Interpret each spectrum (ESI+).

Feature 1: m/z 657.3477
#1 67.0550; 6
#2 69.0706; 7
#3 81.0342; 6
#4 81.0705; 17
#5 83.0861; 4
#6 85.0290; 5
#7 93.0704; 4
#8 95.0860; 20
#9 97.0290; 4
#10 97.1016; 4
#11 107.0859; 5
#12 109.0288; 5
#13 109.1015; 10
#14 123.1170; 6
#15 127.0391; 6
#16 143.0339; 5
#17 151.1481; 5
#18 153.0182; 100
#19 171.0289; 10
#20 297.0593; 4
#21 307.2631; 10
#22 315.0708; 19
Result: The ion is C33H53O13+. Energy setting: 27.5.
Peak formulas, by exact mass: 67.0550 C5H7+; 69.0706 C5H9+; 81.0342 C5H5O+; 81.0705 C6H9+; 83.0861 C6H11+; 85.0290 C4H5O2+; 93.0704 C7H9+; 95.0860 C7H11+; 97.0290 C5H5O2+; 97.1016 C7H13+; 107.0859 C8H11+; 109.0288 C6H5O2+; 109.1015 C8H13+; 123.1170 C9H15+; 127.0391 C6H7O3+; 143.0339 C6H7O4+; 151.1481 C11H19+; 153.0182 C7H5O4+; 171.0289 C7H7O5+; 307.2631 C20H35O2+; 315.0708 C13H15O9+

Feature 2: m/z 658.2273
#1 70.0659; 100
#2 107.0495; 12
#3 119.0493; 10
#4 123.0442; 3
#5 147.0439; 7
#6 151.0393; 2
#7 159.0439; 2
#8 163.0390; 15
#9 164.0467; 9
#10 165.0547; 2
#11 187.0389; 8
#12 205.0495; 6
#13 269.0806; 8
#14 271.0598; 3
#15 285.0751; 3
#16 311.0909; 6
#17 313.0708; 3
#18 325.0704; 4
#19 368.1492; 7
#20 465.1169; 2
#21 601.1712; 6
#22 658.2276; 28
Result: No confident match or formula. Energy setting: 27.5.

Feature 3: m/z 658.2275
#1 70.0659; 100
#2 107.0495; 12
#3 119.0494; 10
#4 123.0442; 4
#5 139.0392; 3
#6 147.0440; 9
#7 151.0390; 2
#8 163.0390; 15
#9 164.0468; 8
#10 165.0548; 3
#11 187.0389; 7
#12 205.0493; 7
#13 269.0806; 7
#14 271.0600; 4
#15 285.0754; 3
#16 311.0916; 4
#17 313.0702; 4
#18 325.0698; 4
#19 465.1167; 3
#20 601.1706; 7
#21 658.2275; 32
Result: No confident match or formula. Energy setting: 27.5.

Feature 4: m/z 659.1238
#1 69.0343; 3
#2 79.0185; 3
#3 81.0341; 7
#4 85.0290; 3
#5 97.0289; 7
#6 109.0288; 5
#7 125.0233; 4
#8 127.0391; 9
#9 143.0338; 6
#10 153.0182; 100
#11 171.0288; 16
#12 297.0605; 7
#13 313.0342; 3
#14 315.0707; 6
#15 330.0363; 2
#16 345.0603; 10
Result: Best ion formula, uncertain: C30H27O17+. Energy setting: 27.5.
Peak formulas, by exact mass: 81.0341 C5H5O+; 97.0289 C5H5O2+; 109.0288 C6H5O2+; 127.0391 C6H7O3+; 143.0338 C6H7O4+; 153.0182 C7H5O4+; 171.0288 C7H7O5+; 297.0605 C13H13O8+; 315.0707 C13H15O9+; 345.0603 C17H13O8+

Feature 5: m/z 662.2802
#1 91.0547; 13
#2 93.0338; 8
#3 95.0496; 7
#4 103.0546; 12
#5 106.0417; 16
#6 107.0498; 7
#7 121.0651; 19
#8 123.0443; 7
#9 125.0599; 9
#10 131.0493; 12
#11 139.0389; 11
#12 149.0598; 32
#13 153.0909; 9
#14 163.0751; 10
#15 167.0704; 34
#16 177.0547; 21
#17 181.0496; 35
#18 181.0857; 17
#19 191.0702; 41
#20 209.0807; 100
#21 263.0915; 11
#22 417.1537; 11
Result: Likely formula C33H40O13 ([M+NH4]+, ion C33H44NO13+). Energy setting: 27.5.
Peak formulas, by exact mass: 91.0547 C7H7+; 93.0338 C6H5O+; 95.0496 C6H7O+; 103.0546 C8H7+; 106.0417 C7H6O+•; 107.0498 C7H7O+; 121.0651 C8H9O+; 123.0443 C7H7O2+; 125.0599 C7H9O2+; 131.0493 C9H7O+; 139.0389 C7H7O3+; 149.0598 C9H9O2+; 153.0909 C9H13O2+; 163.0751 C10H11O2+; 167.0704 C9H11O3+; 177.0547 C10H9O3+; 181.0496 C9H9O4+; 181.0857 C10H13O3+; 191.0702 C11H11O3+; 209.0807 C11H13O4+; 263.0915 C14H15O5+; 417.1537 C22H25O8+

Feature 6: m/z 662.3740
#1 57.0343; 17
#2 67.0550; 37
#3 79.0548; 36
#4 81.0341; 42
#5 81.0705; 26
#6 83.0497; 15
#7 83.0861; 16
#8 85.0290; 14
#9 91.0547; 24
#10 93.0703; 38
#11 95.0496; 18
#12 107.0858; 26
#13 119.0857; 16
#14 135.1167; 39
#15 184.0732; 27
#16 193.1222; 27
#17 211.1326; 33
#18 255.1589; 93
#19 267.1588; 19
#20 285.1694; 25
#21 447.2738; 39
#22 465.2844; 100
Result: Likely formula C32H52O13 ([M+NH4]+, ion C32H56NO13+). Energy setting: 27.5.
Peak formulas, by exact mass: 57.0343 C3H5O+; 67.0550 C5H7+; 79.0548 C6H7+; 81.0341 C5H5O+; 81.0705 C6H9+; 83.0497 C5H7O+; 83.0861 C6H11+; 85.0290 C4H5O2+; 91.0547 C7H7+; 93.0703 C7H9+; 95.0496 C6H7O+; 107.0858 C8H11+; 119.0857 C9H11+; 135.1167 C10H15+; 184.0732 C9H12O4+•; 193.1222 C12H17O2+; 211.1326 C12H19O3+; 255.1589 C14H23O4+; 267.1588 C15H23O4+; 285.1694 C15H25O5+; 465.2844 C26H41O7+

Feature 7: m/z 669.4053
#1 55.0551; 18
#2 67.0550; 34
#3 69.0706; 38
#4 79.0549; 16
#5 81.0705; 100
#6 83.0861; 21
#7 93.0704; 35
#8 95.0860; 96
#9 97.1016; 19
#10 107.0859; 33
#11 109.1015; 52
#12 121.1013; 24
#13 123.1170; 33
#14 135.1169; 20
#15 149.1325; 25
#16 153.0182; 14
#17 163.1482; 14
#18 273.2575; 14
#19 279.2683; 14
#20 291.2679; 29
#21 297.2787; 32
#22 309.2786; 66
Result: The ion is C32H61O14+. Energy setting: 27.5.
Peak formulas, by exact mass: 55.0551 C4H7+; 67.0550 C5H7+; 69.0706 C5H9+; 79.0549 C6H7+; 81.0705 C6H9+; 83.0861 C6H11+; 93.0704 C7H9+; 95.0860 C7H11+; 97.1016 C7H13+; 107.0859 C8H11+; 109.1015 C8H13+; 121.1013 C9H13+; 123.1170 C9H15+; 135.1169 C10H15+; 149.1325 C11H17+; 153.0182 C7H5O4+; 163.1482 C12H19+; 273.2575 C20H33+; 279.2683 C19H35O+; 291.2679 C20H35O+; 297.2787 C19H37O2+; 309.2786 C20H37O2+

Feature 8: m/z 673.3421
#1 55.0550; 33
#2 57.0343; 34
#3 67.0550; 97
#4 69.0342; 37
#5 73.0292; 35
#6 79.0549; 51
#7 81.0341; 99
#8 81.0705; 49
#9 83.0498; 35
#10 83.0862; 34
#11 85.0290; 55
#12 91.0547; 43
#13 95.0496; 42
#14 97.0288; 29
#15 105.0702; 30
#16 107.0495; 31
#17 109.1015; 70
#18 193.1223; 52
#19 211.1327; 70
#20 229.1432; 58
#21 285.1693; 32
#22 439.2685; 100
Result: The ion is C33H53O14+. Energy setting: 27.5.
Peak formulas, by exact mass: 55.0550 C4H7+; 57.0343 C3H5O+; 67.0550 C5H7+; 69.0342 C4H5O+; 73.0292 C3H5O2+; 79.0549 C6H7+; 81.0341 C5H5O+; 81.0705 C6H9+; 83.0498 C5H7O+; 83.0862 C6H11+; 85.0290 C4H5O2+; 91.0547 C7H7+; 95.0496 C6H7O+; 97.0288 C5H5O2+; 105.0702 C8H9+; 107.0495 C7H7O+; 109.1015 C8H13+; 193.1223 C12H17O2+; 211.1327 C12H19O3+; 229.1432 C12H21O4+; 285.1693 C15H25O5+; 439.2685 C24H39O7+

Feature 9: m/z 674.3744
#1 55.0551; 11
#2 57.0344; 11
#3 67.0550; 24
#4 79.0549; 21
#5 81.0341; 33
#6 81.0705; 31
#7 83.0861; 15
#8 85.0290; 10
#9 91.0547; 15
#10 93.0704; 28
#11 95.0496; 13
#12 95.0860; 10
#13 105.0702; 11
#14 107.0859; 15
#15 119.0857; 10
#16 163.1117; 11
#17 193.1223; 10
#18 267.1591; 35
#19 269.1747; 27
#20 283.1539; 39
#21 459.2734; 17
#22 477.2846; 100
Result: Likely formula C33H52O13 ([M+NH4]+, ion C33H56NO13+). Energy setting: 27.5.
Peak formulas, by exact mass: 55.0551 C4H7+; 57.0344 C3H5O+; 67.0550 C5H7+; 79.0549 C6H7+; 81.0341 C5H5O+; 81.0705 C6H9+; 83.0861 C6H11+; 85.0290 C4H5O2+; 91.0547 C7H7+; 93.0704 C7H9+; 95.0496 C6H7O+; 95.0860 C7H11+; 105.0702 C8H9+; 107.0859 C8H11+; 119.0857 C9H11+; 163.1117 C11H15O+; 193.1223 C12H17O2+; 267.1591 C15H23O4+; 269.1747 C15H25O4+; 283.1539 C15H23O5+; 477.2846 C27H41O7+

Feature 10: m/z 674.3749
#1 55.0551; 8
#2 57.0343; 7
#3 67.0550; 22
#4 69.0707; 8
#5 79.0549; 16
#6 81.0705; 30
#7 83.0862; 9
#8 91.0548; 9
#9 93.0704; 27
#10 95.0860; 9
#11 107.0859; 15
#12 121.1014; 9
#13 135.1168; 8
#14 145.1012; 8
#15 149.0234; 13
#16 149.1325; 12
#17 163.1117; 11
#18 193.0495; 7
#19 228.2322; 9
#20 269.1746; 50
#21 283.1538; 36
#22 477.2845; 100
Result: Likely formula C33H52O13 ([M+NH4]+, ion C33H56NO13+). Energy setting: 27.5.
Peak formulas, by exact mass: 55.0551 C4H7+; 57.0343 C3H5O+; 67.0550 C5H7+; 69.0707 C5H9+; 79.0549 C6H7+; 81.0705 C6H9+; 83.0862 C6H11+; 91.0548 C7H7+; 93.0704 C7H9+; 95.0860 C7H11+; 107.0859 C8H11+; 121.1014 C9H13+; 135.1168 C10H15+; 145.1012 C11H13+; 149.0234 C8H5O3+; 149.1325 C11H17+; 163.1117 C11H15O+; 193.0495 C10H9O4+; 228.2322 C14H30NO+; 269.1746 C15H25O4+; 283.1538 C15H23O5+; 477.2845 C27H41O7+

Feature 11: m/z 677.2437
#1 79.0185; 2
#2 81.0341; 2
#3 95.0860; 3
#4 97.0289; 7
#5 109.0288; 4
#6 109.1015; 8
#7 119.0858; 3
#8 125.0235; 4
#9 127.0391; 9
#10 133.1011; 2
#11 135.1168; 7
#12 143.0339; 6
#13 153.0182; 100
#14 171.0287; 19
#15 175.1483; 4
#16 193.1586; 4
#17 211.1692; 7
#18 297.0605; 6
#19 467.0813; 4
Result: Likely formula C33H40O15 ([M+H]+, ion C33H41O15+). Energy setting: 27.5.
Peak formulas, by exact mass: 97.0289 C5H5O2+; 109.0288 C6H5O2+; 109.1015 C8H13+; 127.0391 C6H7O3+; 135.1168 C10H15+; 143.0339 C6H7O4+; 153.0182 C7H5O4+; 171.0287 C7H7O5+; 193.1586 C13H21O+; 211.1692 C13H23O2+; 297.0605 C13H13O8+

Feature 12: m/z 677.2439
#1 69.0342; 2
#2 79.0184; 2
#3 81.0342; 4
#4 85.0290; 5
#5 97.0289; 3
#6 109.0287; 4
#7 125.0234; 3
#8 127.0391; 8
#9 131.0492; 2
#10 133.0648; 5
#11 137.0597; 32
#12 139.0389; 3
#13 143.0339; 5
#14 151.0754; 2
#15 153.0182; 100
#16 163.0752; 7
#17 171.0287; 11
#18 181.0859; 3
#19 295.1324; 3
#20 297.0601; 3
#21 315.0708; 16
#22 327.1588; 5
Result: The ion is C33H41O15+. Likely class: Lignan glycosides. Energy setting: 27.5.
Peak formulas, by exact mass: 81.0342 C5H5O+; 85.0290 C4H5O2+; 109.0287 C6H5O2+; 127.0391 C6H7O3+; 133.0648 C9H9O+; 137.0597 C8H9O2+; 143.0339 C6H7O4+; 153.0182 C7H5O4+; 163.0752 C10H11O2+; 171.0287 C7H7O5+; 315.0708 C13H15O9+; 327.1588 C20H23O4+

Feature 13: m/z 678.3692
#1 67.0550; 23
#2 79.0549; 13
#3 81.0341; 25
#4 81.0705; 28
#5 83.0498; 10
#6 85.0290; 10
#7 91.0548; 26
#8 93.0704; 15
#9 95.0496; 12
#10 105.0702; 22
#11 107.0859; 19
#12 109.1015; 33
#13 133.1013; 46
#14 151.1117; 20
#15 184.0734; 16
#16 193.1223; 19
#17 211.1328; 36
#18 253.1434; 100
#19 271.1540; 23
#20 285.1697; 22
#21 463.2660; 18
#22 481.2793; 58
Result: Likely formula C32H52O14 ([M+NH4]+, ion C32H56NO14+). Energy setting: 27.5.
Peak formulas, by exact mass: 67.0550 C5H7+; 79.0549 C6H7+; 81.0341 C5H5O+; 81.0705 C6H9+; 83.0498 C5H7O+; 85.0290 C4H5O2+; 91.0548 C7H7+; 93.0704 C7H9+; 95.0496 C6H7O+; 105.0702 C8H9+; 107.0859 C8H11+; 109.1015 C8H13+; 133.1013 C10H13+; 151.1117 C10H15O+; 184.0734 C9H12O4+•; 193.1223 C12H17O2+; 211.1328 C12H19O3+; 253.1434 C14H21O4+; 271.1540 C14H23O5+; 285.1697 C15H25O5+; 481.2793 C26H41O8+

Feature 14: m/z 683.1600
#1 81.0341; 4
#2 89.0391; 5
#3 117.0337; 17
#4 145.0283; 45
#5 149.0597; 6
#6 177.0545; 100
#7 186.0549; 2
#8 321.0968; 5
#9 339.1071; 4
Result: Best ion formula, uncertain: C33H31O16+. Energy setting: 27.5.
Peak formulas, by exact mass: 89.0391 C7H5+; 117.0337 C8H5O+; 145.0283 C9H5O2+; 149.0597 C9H9O2+; 177.0545 C10H9O3+; 321.0968 C16H17O7+

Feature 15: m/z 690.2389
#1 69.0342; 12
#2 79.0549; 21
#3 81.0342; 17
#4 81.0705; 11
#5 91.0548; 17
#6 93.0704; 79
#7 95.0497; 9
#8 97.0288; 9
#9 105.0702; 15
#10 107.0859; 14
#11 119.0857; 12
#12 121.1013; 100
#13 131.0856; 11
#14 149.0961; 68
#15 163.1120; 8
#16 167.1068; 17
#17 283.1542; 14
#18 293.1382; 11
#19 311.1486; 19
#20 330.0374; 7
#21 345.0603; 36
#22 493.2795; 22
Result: Likely formula C33H36O15 ([M+NH4]+, ion C33H40NO15+). Energy setting: 27.5.
Peak formulas, by exact mass: 69.0342 C4H5O+; 79.0549 C6H7+; 81.0342 C5H5O+; 81.0705 C6H9+; 91.0548 C7H7+; 93.0704 C7H9+; 95.0497 C6H7O+; 97.0288 C5H5O2+; 105.0702 C8H9+; 107.0859 C8H11+; 119.0857 C9H11+; 121.1013 C9H13+; 131.0856 C10H11+; 149.0961 C10H13O+; 163.1120 C11H15O+; 167.1068 C10H15O2+; 283.1542 C15H23O5+; 293.1382 C16H21O5+; 311.1486 C16H23O6+; 345.0603 C17H13O8+

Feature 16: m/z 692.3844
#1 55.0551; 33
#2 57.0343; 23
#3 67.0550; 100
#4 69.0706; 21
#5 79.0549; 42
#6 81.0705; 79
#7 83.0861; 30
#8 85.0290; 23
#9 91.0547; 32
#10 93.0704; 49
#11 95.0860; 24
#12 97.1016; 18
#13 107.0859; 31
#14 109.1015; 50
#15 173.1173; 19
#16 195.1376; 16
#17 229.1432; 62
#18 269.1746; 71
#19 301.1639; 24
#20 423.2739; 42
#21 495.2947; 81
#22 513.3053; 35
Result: Likely formula C33H54O14 ([M+NH4]+, ion C33H58NO14+). Energy setting: 27.5.
Peak formulas, by exact mass: 55.0551 C4H7+; 57.0343 C3H5O+; 67.0550 C5H7+; 69.0706 C5H9+; 79.0549 C6H7+; 81.0705 C6H9+; 83.0861 C6H11+; 85.0290 C4H5O2+; 91.0547 C7H7+; 93.0704 C7H9+; 95.0860 C7H11+; 97.1016 C7H13+; 107.0859 C8H11+; 109.1015 C8H13+; 173.1173 C9H17O3+; 195.1376 C12H19O2+; 229.1432 C12H21O4+; 269.1746 C15H25O4+; 301.1639 C15H25O6+; 423.2739 C24H39O6+; 495.2947 C27H43O8+; 513.3053 C27H45O9+

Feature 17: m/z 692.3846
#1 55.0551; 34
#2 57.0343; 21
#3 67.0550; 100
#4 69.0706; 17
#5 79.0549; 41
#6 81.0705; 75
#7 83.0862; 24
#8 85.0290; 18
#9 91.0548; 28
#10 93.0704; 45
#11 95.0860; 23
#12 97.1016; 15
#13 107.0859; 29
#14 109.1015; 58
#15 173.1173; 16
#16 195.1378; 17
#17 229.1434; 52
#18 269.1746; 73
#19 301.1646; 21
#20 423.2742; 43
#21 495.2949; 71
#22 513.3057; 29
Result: Likely formula C33H54O14 ([M+NH4]+, ion C33H58NO14+). Energy setting: 27.5.
Peak formulas, by exact mass: 55.0551 C4H7+; 57.0343 C3H5O+; 67.0550 C5H7+; 69.0706 C5H9+; 79.0549 C6H7+; 81.0705 C6H9+; 83.0862 C6H11+; 85.0290 C4H5O2+; 91.0548 C7H7+; 93.0704 C7H9+; 95.0860 C7H11+; 97.1016 C7H13+; 107.0859 C8H11+; 109.1015 C8H13+; 173.1173 C9H17O3+; 195.1378 C12H19O2+; 229.1434 C12H21O4+; 269.1746 C15H25O4+; 301.1646 C15H25O6+; 423.2742 C24H39O6+; 495.2949 C27H43O8+; 513.3057 C27H45O9+

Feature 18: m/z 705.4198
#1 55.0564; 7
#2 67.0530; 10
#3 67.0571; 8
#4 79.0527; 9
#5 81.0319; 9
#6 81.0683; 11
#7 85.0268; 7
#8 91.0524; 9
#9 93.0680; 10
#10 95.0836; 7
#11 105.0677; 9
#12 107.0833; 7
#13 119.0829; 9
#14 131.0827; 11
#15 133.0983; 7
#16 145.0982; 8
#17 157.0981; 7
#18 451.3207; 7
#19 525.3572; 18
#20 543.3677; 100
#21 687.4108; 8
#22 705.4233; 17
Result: No annotation. Energy setting: 27.5.

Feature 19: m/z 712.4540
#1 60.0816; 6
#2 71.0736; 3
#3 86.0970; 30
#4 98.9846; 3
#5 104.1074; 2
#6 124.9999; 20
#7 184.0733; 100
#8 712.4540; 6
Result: The ion is C38H67NO9P+. Energy setting: 27.5.
Peak formulas, by exact mass: 60.0816 C3H10N+; 86.0970 C5H12N+; 124.9999 C2H6O4P+; 184.0733 C5H15NO4P+; 712.4540 C38H67NO9P+ (precursor)

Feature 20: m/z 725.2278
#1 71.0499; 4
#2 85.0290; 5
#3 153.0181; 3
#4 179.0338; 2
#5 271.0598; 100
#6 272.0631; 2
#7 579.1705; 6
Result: Neutral formula C33H40O18 ([M+H]+); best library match Ligustroflavone, SMILES CC1OC(OCC2OC(Oc3cc(O)c4c(=O)cc(-c5ccc(O)cc5)oc4c3)C(OC3OC(C)C(O)C(O)C3O)C(O)C2O)C(O)C(O)C1O. Isomers are not excluded. Class: Flavonoids. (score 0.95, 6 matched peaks). Energy setting: 27.5.
Peak formulas, by exact mass: 71.0499 C4H7O+; 85.0290 C4H5O2+; 153.0181 C7H5O4+; 271.0598 C15H11O5+; 579.1705 C27H31O14+

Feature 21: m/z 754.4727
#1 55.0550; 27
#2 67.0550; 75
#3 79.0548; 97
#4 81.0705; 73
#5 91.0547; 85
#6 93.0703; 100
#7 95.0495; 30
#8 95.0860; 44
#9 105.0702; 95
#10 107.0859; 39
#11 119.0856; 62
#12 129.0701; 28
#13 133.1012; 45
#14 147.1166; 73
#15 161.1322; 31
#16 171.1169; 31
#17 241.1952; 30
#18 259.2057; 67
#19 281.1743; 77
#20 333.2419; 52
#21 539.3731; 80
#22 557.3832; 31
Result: Formula only (level 4): C40H64O12, [M+NH4]+. Energy setting: 27.5.
Peak formulas, by exact mass: 55.0550 C4H7+; 67.0550 C5H7+; 79.0548 C6H7+; 81.0705 C6H9+; 91.0547 C7H7+; 93.0703 C7H9+; 95.0495 C6H7O+; 95.0860 C7H11+; 105.0702 C8H9+; 107.0859 C8H11+; 119.0856 C9H11+; 129.0701 C10H9+; 133.1012 C10H13+; 147.1166 C11H15+; 161.1322 C12H17+; 171.1169 C13H15+; 241.1952 C18H25+; 259.2057 C18H27O+; 281.1743 C16H25O4+; 333.2419 C21H33O3+; 557.3832 C34H53O6+

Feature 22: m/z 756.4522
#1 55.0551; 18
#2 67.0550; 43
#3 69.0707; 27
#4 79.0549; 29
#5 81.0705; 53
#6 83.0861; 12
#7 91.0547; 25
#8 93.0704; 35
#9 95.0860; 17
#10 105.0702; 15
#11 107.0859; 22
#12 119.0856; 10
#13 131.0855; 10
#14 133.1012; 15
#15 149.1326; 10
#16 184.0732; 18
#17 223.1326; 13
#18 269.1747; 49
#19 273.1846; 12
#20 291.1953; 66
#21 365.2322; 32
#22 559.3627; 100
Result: Likely formula C39H62O13 ([M+NH4]+, ion C39H66NO13+). Energy setting: 27.5.
Peak formulas, by exact mass: 55.0551 C4H7+; 67.0550 C5H7+; 69.0707 C5H9+; 79.0549 C6H7+; 81.0705 C6H9+; 83.0861 C6H11+; 91.0547 C7H7+; 93.0704 C7H9+; 95.0860 C7H11+; 105.0702 C8H9+; 107.0859 C8H11+; 119.0856 C9H11+; 131.0855 C10H11+; 133.1012 C10H13+; 149.1326 C11H17+; 184.0732 C9H12O4+•; 223.1326 C13H19O3+; 269.1747 C15H25O4+; 273.1846 C18H25O2+; 291.1953 C18H27O3+; 365.2322 C21H33O5+; 559.3627 C33H51O7+

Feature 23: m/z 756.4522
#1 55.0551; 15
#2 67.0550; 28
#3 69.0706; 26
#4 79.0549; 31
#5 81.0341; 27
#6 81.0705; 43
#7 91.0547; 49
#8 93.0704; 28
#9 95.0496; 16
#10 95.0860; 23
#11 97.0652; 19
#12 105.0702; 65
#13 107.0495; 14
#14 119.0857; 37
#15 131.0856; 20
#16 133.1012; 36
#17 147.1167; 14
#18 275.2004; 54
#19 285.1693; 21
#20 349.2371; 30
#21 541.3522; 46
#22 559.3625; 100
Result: Likely formula C39H62O13 ([M+NH4]+, ion C39H66NO13+). Energy setting: 27.5.
Peak formulas, by exact mass: 55.0551 C4H7+; 67.0550 C5H7+; 69.0706 C5H9+; 79.0549 C6H7+; 81.0341 C5H5O+; 81.0705 C6H9+; 91.0547 C7H7+; 93.0704 C7H9+; 95.0496 C6H7O+; 95.0860 C7H11+; 97.0652 C6H9O+; 105.0702 C8H9+; 107.0495 C7H7O+; 119.0857 C9H11+; 131.0856 C10H11+; 133.1012 C10H13+; 147.1167 C11H15+; 275.2004 C18H27O2+; 285.1693 C15H25O5+; 349.2371 C21H33O4+; 559.3625 C33H51O7+

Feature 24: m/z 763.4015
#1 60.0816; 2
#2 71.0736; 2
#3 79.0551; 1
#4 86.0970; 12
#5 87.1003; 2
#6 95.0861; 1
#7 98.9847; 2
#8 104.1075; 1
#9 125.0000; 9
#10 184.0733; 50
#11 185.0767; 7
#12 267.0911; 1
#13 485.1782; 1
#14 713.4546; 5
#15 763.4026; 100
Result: No confident match or formula. Energy setting: 27.5.

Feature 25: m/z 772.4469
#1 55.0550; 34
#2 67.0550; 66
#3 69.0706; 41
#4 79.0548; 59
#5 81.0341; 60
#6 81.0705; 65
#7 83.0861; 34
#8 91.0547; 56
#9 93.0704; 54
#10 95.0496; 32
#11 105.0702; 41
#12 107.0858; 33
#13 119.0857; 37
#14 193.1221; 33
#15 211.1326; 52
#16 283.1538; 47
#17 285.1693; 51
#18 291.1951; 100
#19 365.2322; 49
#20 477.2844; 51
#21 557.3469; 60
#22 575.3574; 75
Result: Likely formula C39H62O14 ([M+NH4]+, ion C39H66NO14+). Energy setting: 27.5.
Peak formulas, by exact mass: 55.0550 C4H7+; 67.0550 C5H7+; 69.0706 C5H9+; 79.0548 C6H7+; 81.0341 C5H5O+; 81.0705 C6H9+; 83.0861 C6H11+; 91.0547 C7H7+; 93.0704 C7H9+; 95.0496 C6H7O+; 105.0702 C8H9+; 107.0858 C8H11+; 119.0857 C9H11+; 193.1221 C12H17O2+; 211.1326 C12H19O3+; 283.1538 C15H23O5+; 285.1693 C15H25O5+; 291.1951 C18H27O3+; 365.2322 C21H33O5+; 477.2844 C27H41O7+; 575.3574 C33H51O8+

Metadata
Species named by the depositors: Vernicia fordii
Mass spectrometer: Q Exactive
Data set: Reference metabolome of Vernicia fordii, several tissues, redundant spectra removed
